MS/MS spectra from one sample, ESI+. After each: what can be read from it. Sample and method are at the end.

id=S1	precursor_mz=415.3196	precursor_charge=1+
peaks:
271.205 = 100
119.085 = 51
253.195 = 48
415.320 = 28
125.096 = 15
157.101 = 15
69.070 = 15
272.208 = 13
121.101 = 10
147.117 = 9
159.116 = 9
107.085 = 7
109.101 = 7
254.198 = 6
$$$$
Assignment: Level 3: C27H42O3 | [M+H]+ | diosgenin or isomer | CC1CCC2(OC1)OC1CC3C4CC=C5CC(O)CCC5(C)C4CCC3(C)C1C2C. Retention time: 6.1 min.
Peak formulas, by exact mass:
- 107.085 C8H11+
- 109.101 C8H13+
- 119.085 C9H11+
- 121.101 C9H13+
- 125.096 C8H13O+
- 147.117 C11H15+
- 157.101 C12H13+
- 159.116 C12H15+
- 253.195 C19H25+
- 271.205 C19H27O+
- 415.320 C27H43O3+ (precursor)

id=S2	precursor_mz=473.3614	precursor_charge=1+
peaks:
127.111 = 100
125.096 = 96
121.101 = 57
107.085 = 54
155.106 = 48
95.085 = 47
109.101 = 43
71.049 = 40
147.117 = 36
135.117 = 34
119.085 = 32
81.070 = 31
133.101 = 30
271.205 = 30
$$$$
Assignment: The ion is C30H49O4+. Estimated probability 1.00. Retention time: 6.2 min.
Peak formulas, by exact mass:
- 71.049 C4H7O+
- 81.070 C6H9+
- 95.085 C7H11+
- 107.085 C8H11+
- 109.101 C8H13+
- 119.085 C9H11+
- 121.101 C9H13+
- 125.096 C8H13O+
- 127.111 C8H15O+
- 133.101 C10H13+
- 135.117 C10H15+
- 147.117 C11H15+
- 155.106 C9H15O2+
- 271.205 C19H27O+

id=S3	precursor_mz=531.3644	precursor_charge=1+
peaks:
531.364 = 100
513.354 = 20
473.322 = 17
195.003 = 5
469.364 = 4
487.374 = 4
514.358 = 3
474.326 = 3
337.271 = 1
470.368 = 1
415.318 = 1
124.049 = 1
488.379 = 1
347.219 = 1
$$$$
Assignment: Ion C30H52NaO6+, likely [M+Na]+ of C30H52O6; structure open. Estimated probability 0.99. Retention time: 6.2 min.
Peak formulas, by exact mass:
- 337.271 C19H38NaO3+
- 415.318 C25H44NaO3+
- 469.364 C29H50NaO3+
- 473.322 C27H46NaO5+
- 487.374 C29H52NaO4+
- 513.354 C30H50NaO5+
- 531.364 C30H52NaO6+ (precursor)
Possible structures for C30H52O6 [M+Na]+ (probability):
- Levantilide A, CCC(O)CCCC1OC(=O)C=CC=CCC(O)CC(O)C(C)C(O)C(C)CC(C)=CC(C)CC1C (0.16)
- CC1CCC(=O)C(C)(CCC(O)C(C)(C)O)C1CCC1(C)C(C)CCC2OC3(O)CCC21OC3(C)C (0.04)
- none of these (0.80)

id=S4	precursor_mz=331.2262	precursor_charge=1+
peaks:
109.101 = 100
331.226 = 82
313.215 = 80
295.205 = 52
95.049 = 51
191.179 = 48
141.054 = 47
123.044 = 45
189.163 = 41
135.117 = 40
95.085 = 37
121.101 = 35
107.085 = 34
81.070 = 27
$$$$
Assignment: The ion is C21H31O3+. Likely class: Prenol lipids. Estimated probability 1.00. Retention time: 6.2 min.
Peak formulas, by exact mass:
- 81.070 C6H9+
- 95.049 C6H7O+
- 95.085 C7H11+
- 107.085 C8H11+
- 109.101 C8H13+
- 121.101 C9H13+
- 123.044 C7H7O2+
- 135.117 C10H15+
- 141.054 C7H9O3+
- 189.163 C14H21+
- 191.179 C14H23+
- 295.205 C21H27O+
- 313.215 C21H29O2+
- 331.226 C21H31O3+ (precursor)

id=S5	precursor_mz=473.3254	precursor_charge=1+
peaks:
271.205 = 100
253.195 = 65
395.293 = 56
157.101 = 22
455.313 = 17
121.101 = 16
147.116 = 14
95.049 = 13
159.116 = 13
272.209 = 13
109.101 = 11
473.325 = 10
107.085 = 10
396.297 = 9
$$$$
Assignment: The ion is C29H45O5+. Estimated probability 0.99. Possibly an in-source product of S3. Retention time: 6.2 min.
Peak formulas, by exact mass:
- 95.049 C6H7O+
- 107.085 C8H11+
- 109.101 C8H13+
- 121.101 C9H13+
- 147.116 C11H15+
- 157.101 C12H13+
- 159.116 C12H15+
- 253.195 C19H25+
- 271.205 C19H27O+
- 395.293 C27H39O2+
- 455.313 C29H43O4+
- 473.325 C29H45O5+ (precursor)

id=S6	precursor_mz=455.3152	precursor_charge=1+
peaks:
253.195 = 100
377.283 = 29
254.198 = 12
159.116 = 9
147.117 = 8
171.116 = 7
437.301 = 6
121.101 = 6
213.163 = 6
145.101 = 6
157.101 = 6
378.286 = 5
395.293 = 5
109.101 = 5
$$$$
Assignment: The ion is C29H43O4+. Estimated probability 0.99. Possibly an in-source product of S5. Retention time: 6.2 min.
Peak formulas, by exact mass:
- 109.101 C8H13+
- 121.101 C9H13+
- 145.101 C11H13+
- 147.117 C11H15+
- 157.101 C12H13+
- 159.116 C12H15+
- 171.116 C13H15+
- 213.163 C16H21+
- 253.195 C19H25+
- 377.283 C27H37O+
- 395.293 C27H39O2+

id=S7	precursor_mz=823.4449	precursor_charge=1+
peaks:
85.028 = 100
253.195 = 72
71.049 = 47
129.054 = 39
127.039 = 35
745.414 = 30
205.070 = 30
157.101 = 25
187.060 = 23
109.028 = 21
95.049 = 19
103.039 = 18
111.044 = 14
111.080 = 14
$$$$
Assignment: Ion C43H67O15+, likely [M+H]+ of C43H66O15; structure open. Likely class: Steroids and steroid derivatives. Estimated probability 0.96. Retention time: 6.2 min.
Peak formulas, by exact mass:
- 71.049 C4H7O+
- 85.028 C4H5O2+
- 95.049 C6H7O+
- 103.039 C4H7O3+
- 109.028 C6H5O2+
- 111.044 C6H7O2+
- 111.080 C7H11O+
- 127.039 C6H7O3+
- 129.054 C6H9O3+
- 157.101 C12H13+
- 187.060 C8H11O5+
- 205.070 C8H13O6+
- 253.195 C19H25+
- 745.414 C41H61O12+

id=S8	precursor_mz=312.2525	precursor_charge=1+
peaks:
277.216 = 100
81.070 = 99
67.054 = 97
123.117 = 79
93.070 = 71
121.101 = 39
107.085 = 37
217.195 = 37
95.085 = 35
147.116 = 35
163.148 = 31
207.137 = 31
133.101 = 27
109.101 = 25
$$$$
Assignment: The ion is C18H34NO3+. Estimated probability 1.00. Retention time: 6.1 min.
Peak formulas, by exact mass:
- 67.054 C5H7+
- 81.070 C6H9+
- 93.070 C7H9+
- 95.085 C7H11+
- 107.085 C8H11+
- 109.101 C8H13+
- 121.101 C9H13+
- 123.117 C9H15+
- 133.101 C10H13+
- 147.116 C11H15+
- 163.148 C12H19+
- 217.195 C16H25+
- 277.216 C18H29O2+

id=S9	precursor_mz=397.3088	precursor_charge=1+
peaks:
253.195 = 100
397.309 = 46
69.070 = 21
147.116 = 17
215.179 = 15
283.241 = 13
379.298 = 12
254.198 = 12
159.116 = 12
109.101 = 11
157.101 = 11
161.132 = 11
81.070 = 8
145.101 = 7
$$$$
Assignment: The ion is C27H41O2+. Estimated probability 1.00. Retention time: 6.1 min.
Peak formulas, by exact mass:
- 69.070 C5H9+
- 81.070 C6H9+
- 109.101 C8H13+
- 145.101 C11H13+
- 147.116 C11H15+
- 157.101 C12H13+
- 159.116 C12H15+
- 161.132 C12H17+
- 215.179 C16H23+
- 253.195 C19H25+
- 283.241 C21H31+
- 379.298 C27H39O+
- 397.309 C27H41O2+ (precursor)

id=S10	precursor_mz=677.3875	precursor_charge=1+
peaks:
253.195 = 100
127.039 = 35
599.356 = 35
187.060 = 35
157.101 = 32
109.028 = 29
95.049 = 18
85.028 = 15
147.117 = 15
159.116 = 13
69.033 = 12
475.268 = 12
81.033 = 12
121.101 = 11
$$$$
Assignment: Formula only (level 4): C37H56O11, [M+H]+. Retention time: 6.2 min.
Peak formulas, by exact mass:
- 69.033 C4H5O+
- 81.033 C5H5O+
- 85.028 C4H5O2+
- 95.049 C6H7O+
- 109.028 C6H5O2+
- 121.101 C9H13+
- 127.039 C6H7O3+
- 147.117 C11H15+
- 157.101 C12H13+
- 159.116 C12H15+
- 187.060 C8H11O5+
- 253.195 C19H25+
- 475.268 C27H39O7+
- 599.356 C35H51O8+

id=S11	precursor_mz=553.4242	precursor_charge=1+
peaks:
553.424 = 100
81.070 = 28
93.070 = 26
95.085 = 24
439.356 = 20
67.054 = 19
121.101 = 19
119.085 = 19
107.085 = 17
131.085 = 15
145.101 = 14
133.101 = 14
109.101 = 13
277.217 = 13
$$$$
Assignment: Best ion formula, uncertain: C36H57O4+. Estimated probability 0.52. Retention time: 6.1 min.
Peak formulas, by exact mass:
- 67.054 C5H7+
- 81.070 C6H9+
- 93.070 C7H9+
- 95.085 C7H11+
- 107.085 C8H11+
- 109.101 C8H13+
- 119.085 C9H11+
- 121.101 C9H13+
- 131.085 C10H11+
- 133.101 C10H13+
- 145.101 C11H13+
- 439.356 C30H47O2+
- 553.424 C36H57O4+ (precursor)

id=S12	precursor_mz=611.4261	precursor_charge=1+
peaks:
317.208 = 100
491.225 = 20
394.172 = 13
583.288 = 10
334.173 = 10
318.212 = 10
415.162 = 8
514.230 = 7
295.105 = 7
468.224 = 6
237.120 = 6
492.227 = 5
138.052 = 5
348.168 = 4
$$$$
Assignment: Unknown. Retention time: 6.1 min.

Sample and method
Species: Alternaria
Mass spectrometer: Q Exactive
Material: fungal culture extract
Method: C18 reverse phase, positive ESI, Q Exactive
Time: 3 weeks
Extract: ethyl acetate
Dataset: Chemical and Genetic Fungal Diversity
MassIVE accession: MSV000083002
